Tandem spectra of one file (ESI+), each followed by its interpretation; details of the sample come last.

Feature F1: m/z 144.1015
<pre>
69.069 : 5
79.054 : 6 = C6H7+ (loss of CH7NO2)
81.070 : 9 = C6H9+ (loss of CH5NO2)
82.065 : 9 = C5H8N+ (loss of C2H6O2)
84.081 : 17 = C5H10N+ (loss of C2H4O2)
86.096 : 41 = C5H12N+ (loss of C2H2O2)
98.096 : 9 = C6H12N+ (loss of CH2O2)
109.063 : 5
126.091 : 8 = C7H12NO+ (loss of H2O)
144.102 : 100 = precursor
</pre>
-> The ion is C7H14NO2+. May be an in-source fragment. RT 0.4 min.

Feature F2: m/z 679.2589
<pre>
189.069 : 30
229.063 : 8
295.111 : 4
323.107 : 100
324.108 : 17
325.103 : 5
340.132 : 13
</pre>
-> The ion is C30H43N6O8S2+. RT 0.8 min.
Chance of each structure for C15H21N3O4S [2M+H]+: CC1(C)SC(CNC(=O)C(N)c2ccc(O)cc2)NC1C(=O)O (30%) | not listed (70%)

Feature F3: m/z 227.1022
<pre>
70.065 : 24 = C4H8N+
84.044 : 49 = C4H6NO+
107.047 : 32
114.038 : 30
116.071 : 30 = C5H10NO2+
122.060 : 100 = C7H8NO+
148.075 : 28 = C9H10NO+ (loss of CH5NO3)
160.042 : 30
173.070 : 28 = C10H9N2O+ (loss of 3 H2O)
181.097 : 56 = C9H13N2O2+ (loss of CH2O2)
</pre>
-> The ion is C10H15N2O4+. RT 0.6 min.

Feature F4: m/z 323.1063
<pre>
107.049 : 71 = C7H7O+
120.081 : 13 = C8H10N+
122.062 : 12
126.039 : 15 = C6H8NS+
128.053 : 29 = C6H10NS+
133.028 : 43 = C8H5O2+
136.075 : 13 = C8H10NO+
160.042 : 23 = C6H10NO2S+
174.058 : 14 = C7H12NO2S+
189.068 : 100 = C7H13N2O2S+
</pre>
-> Ion C15H19N2O4S+, likely [M+H]+ of C15H18N2O4S; structure open. RT 1.0 min.

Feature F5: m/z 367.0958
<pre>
107.049 : 26 = C7H7O+
114.037 : 41 = C5H8NS+
128.052 : 23 = C6H10NS+
133.028 : 32 = C8H5O2+
160.042 : 100 = C6H10NO2S+
163.086 : 15 = C9H11N2O+
174.057 : 19 = C7H12NO2S+
189.069 : 81
191.080 : 12
243.113 : 11 = C14H15N2O2+
</pre>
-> Ion C16H19N2O6S+, likely [M+H]+ of C16H18N2O6S; structure open. RT 0.5 min.

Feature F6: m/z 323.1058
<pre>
107.049 : 64 = C7H7O+
114.037 : 10 = C5H8NS+
126.036 : 7 = C6H8NS+
128.052 : 9 = C6H10NS+
133.028 : 9 = C8H5O2+
143.063 : 10 = C6H11N2S+
160.043 : 19 = C6H10NO2S+
189.069 : 100 = C7H13N2O2S+
190.072 : 8
323.105 : 7 = precursor
</pre>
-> Ion C15H19N2O4S+, likely [M+H]+ of C15H18N2O4S; structure open. RT 0.5 min.

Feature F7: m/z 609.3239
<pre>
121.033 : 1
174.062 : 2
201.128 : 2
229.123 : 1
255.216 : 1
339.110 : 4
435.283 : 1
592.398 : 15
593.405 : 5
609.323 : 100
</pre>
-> Not annotated. RT 3.8 min.

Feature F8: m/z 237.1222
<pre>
82.066 : 14 = C5H8N+
84.081 : 23 = C5H10N+
105.069 : 15 = C8H9+
120.080 : 70 = C8H10N+
132.081 : 13 = C9H10N+
133.088 : 17
146.097 : 27 = C10H12N+ (loss of C2H5NO3)
148.112 : 100 = C10H14N+ (loss of C2H3NO3)
158.095 : 14
175.123 : 40 = C11H15N2+ (loss of CH2O3)
</pre>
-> The ion is C12H17N2O3+. RT 0.8 min.

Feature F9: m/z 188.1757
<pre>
72.081 : 56 = C4H10N+
84.081 : 14 = C5H10N+
100.075 : 100 = C5H10NO+ (loss of C4H12N2)
112.110 : 9
116.024 : 4
133.034 : 7
142.085 : 6
</pre>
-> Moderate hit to N1-Acetylspermidine, CC(=O)NCCCNCCCCN; C9H21N3O as [M+H]+. The formula is firmer than the structure. RT 0.3 min.

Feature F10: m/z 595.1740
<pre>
325.076 : 86 = C11H17O11+
337.076 : 91 = C12H17O11+
355.090 : 37 = C12H19O12+
379.087 : 100 = C14H19O12+
403.088 : 35 = C16H19O12+
409.097 : 58 = C15H21O13+
421.098 : 48 = C16H21O13+
427.108 : 45 = C15H23O14+
439.106 : 57 = C16H23O14+
457.116 : 97
</pre>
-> The ion is C27H31O15+. RT 3.5 min.

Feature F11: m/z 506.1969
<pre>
119.074 : 23
136.077 : 44 = C8H10NO+
252.102 : 21 = C16H14NO2+
254.119 : 37 = C16H16NO2+
269.131 : 66 = C21H17+
270.133 : 15
298.111 : 25
315.136 : 100
316.140 : 20
478.198 : 21 = C26H28N3O6+ (loss of CO)
</pre>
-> Ion C27H28N3O7+, likely [M+H]+ of C27H27N3O7; structure open. RT 3.3 min.
Chance of each structure for C27H27N3O7 [M+H]+: NC1Cc2ccc(O)c(c2)Oc2ccc(cc2)CC(C(=O)O)NC(=O)C(Cc2ccc(O)cc2)NC1=O (in silico) (14%) | NC1Cc2ccc(cc2)Oc2cc(ccc2O)CC(C(=O)O)N=C(O)C(Cc2ccc(O)cc2)N=C1O (in silico) (3%) | not listed (83%)

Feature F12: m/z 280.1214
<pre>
83.049 : 33 = C5H7O+
95.085 : 100 = C7H11+
99.025 : 10 = C5H7S+
101.059 : 82 = C5H9O2+
123.079 : 40
127.058 : 24 = C7H11S+
141.090 : 8 = C8H13O2+
145.030 : 12
162.059 : 10 = C6H12NO2S+
198.094 : 10 = C10H16NOS+ (loss of CH6O4)
</pre>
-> Ion C11H22NO5S+, likely [M+H]+ of C11H21NO5S; structure open. RT 1.2 min.
Chance of each structure for C11H21NO5S [M+H]+: CCC(O)C(C(=O)O)C(CC)SCC(N)C(=O)O (in silico) (11%) | not listed (89%)

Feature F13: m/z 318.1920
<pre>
83.085 : 17 = C6H11+
85.028 : 100 = C4H5O2+
111.080 : 26 = C7H11O+
139.075 : 44 = C8H11O2+
144.103 : 15 = C7H14NO2+
157.086 : 73 = C8H13O3+
175.095 : 18
241.107 : 15 = C12H17O5+ (loss of C3H11NO)
259.118 : 17 = C12H19O6+ (loss of C3H9N)
318.192 : 50 = precursor
</pre>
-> CAR 8:1;O2, C15H27NO6, [M+H]+; acylcarnitine by its class-specific fragments. The places of the oxygens and of any double bond are not determined. RT 3.0 min.

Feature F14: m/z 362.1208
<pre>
120.083 : 14
138.093 : 21
150.045 : 16
152.072 : 62 = C8H10NO2+
160.044 : 32 = C6H10NO2S+
165.067 : 56 = C8H9N2O2+
167.096 : 16
198.060 : 100 = C9H12NO2S+
314.117 : 19
362.121 : 24 = precursor
</pre>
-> Ion C17H20N3O4S+, likely [M+H]+ of C17H19N3O4S; structure open. RT 3.3 min.

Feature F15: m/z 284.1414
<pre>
120.080 : 6 = C8H10N+
148.065 : 7
150.092 : 9 = C9H12NO+
226.099 : 8
252.116 : 24
254.095 : 20
268.109 : 13 = C15H14N3O2+ (loss of CH4)
269.118 : 49
270.121 : 6
284.142 : 100 = precursor
</pre>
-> Ion C16H18N3O2+, likely [M+H]+ of C16H17N3O2; structure open. RT 3.3 min.
Chance of each structure for C16H17N3O2 [M+H]+: COc1c(C)cnc(Cc2nc3ccc(O)cc3[nH]2)c1C (in silico) (20%) | COc1ccc2nc(Cc3[nH]cc(C)c(=O)c3C)[nH]c2c1 (6%) | not listed (74%)

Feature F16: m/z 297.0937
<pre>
73.011 : 11
85.010 : 4
102.037 : 36 = C4H8NS+
106.998 : 100 = C3H7S2+
108.994 : 7
113.005 : 8 = C5H5OS+
131.016 : 29 = C5H7O2S+
148.042 : 37 = C5H10NO2S+
180.014 : 15 = C5H10NO2S2+
</pre>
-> Tentative: Penicillamine disulfide (C10H20N2O4S2, [M+H]+), CC(C)(SSC(C)(C)C(N)C(=O)O)C(N)C(=O)O, or a close isomer. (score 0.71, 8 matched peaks). RT 0.4 min.

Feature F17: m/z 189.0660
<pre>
116.050 : 4 = C8H6N+ (loss of C2H3NO2)
120.044 : 37 = C7H6NO+ (loss of C3H3NO)
144.044 : 36 = C9H6NO+ (loss of CH3NO)
161.071 : 14 = C9H9N2O+ (loss of CO)
171.055 : 100 = C10H7N2O+ (loss of H2O)
172.058 : 10
189.066 : 16 = precursor
</pre>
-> Ion C10H9N2O2+, likely [M+H]+ of C10H8N2O2; structure open. RT 1.7 min.

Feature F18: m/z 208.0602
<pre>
116.049 : 19 = C8H6N+ (loss of C2H4O4)
134.060 : 14 = C8H8NO+ (loss of C2H2O3)
144.044 : 36 = C9H6NO+ (loss of CH2O2 + H2O)
148.039 : 7 = C8H6NO2+ (loss of C2H4O2)
162.055 : 100 = C9H8NO2+ (loss of CH2O2)
163.058 : 11
</pre>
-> Ion C10H10NO4+, likely [M+H]+ of C10H9NO4; structure open. RT 1.6 min.
Chance of each structure for C10H9NO4 [M+H]+: 2-(7-hydroxy-2-oxo-1,3-dihydroindol-3-yl)acetic acid, O=C(O)CC1C(=O)Nc2c(O)cccc21 (14%) | 2-(6-hydroxy-2-oxo-1,3-dihydroindol-3-yl)acetic acid, O=C(O)CC1C(=O)Nc2cc(O)ccc21 (5%) | 2-(5-hydroxy-2-oxo-1,3-dihydroindol-3-yl)acetic acid, O=C(O)CC1C(=O)Nc2ccc(O)cc21 (in silico) (3%) | not listed (78%)

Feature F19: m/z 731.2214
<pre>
160.043 : 100 = C6H10NO2S+
161.046 : 8
162.040 : 4
207.077 : 13 = C10H11N2O3+
366.114 : 17
367.117 : 4
</pre>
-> The ion is C32H39N6O10S2+. RT 3.1 min.
Chance of each structure: Amoxicillin, CC1(C)SC2C(NC(=O)C(N)c3ccc(O)cc3)C(=O)N2C1C(=O)O as [2M+H]+ (30%) | amoxicillin diketopiperazine, CC1(C)SC(C2NC(=O)C(c3ccc(O)cc3)NC2=O)NC1C(=O)O as [2M+H]+ (9%) | CC1(C)SC(C(NC(=O)C(N)c2ccc(O)cc2)C(=O)NC(C(=O)NC2C(=O)N3C2SC(C)(C)C3C(=O)O)c2ccc(O)cc2)NC1C(=O)O as [M+H]+ (4%) | not listed (57%)

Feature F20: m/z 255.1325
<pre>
84.081 : 13 = C5H10N+
94.064 : 7 = C6H8N+
120.080 : 12 = C8H10N+
133.088 : 11
146.097 : 6 = C10H12N+
148.112 : 100 = C10H14N+
149.116 : 12
158.095 : 13
163.122 : 6 = C10H15N2+ (loss of C2H4O4)
175.122 : 30 = C11H15N2+ (loss of CH4O4)
</pre>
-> The ion is C12H19N2O4+. This ion alone may not settle the call. RT 0.8 min.

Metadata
Species: Homo sapiens
Instrument: maXis
Method: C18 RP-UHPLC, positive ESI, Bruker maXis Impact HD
Material: feces (swab extract)
Extract: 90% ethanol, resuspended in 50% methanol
Project: feeding study
